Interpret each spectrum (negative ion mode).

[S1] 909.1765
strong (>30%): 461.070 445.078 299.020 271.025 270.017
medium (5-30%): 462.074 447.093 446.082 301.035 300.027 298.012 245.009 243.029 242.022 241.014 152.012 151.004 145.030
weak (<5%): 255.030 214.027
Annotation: No confident match or formula. Collision energy 27.5.

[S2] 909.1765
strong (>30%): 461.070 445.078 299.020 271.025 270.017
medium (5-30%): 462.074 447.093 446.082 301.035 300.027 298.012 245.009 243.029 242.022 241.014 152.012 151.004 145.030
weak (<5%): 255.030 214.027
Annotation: No annotation. Collision energy 27.5.

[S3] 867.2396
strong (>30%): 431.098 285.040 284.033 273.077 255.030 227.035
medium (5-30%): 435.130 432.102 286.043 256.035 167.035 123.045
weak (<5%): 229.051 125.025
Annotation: Not annotated. Collision energy 27.5.

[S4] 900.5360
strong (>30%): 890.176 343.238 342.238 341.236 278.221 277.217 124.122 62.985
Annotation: No confident match or formula. Collision energy 27.5.

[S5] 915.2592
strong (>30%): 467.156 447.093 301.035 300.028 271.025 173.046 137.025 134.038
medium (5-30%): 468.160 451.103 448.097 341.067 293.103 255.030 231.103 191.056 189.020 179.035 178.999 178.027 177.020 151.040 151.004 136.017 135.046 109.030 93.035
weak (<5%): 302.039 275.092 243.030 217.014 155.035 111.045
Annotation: Fragment formulas: 467.156 C22H27O11-, 447.093 C21H19O11-, 301.035 C15H9O7-, 191.056 C7H11O6-, 173.046 C7H9O5-, 137.025 C7H5O3-. Ion formula C43H47O22-; adduct and structure open. Likely class: Flavonoids. Collision energy 27.5.

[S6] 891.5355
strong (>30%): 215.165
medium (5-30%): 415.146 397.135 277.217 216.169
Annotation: Not annotated. Collision energy 27.5.

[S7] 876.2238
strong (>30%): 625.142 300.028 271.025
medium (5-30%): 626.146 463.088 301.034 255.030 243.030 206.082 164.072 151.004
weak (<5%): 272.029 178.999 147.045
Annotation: No confident match or formula. Collision energy 27.5.

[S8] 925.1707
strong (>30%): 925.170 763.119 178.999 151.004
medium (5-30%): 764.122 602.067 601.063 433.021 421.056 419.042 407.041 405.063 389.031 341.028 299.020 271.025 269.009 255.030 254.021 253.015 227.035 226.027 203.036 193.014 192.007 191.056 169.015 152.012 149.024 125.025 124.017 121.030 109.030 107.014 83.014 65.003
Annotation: Assigned ions: 763.119 C36H27O19-, 601.063 C30H17O14-, 227.035 C13H7O4-, 193.014 C9H5O5-. Likely formula C42H38O24 ([M-H]-, ion C42H37O24-). Collision energy 27.5.

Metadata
Organism listed for the study: Houttuynia cordata
MS platform: Q Exactive
Study: Reference metabolome of Houttuynia cordata, several tissues, redundant spectra removed
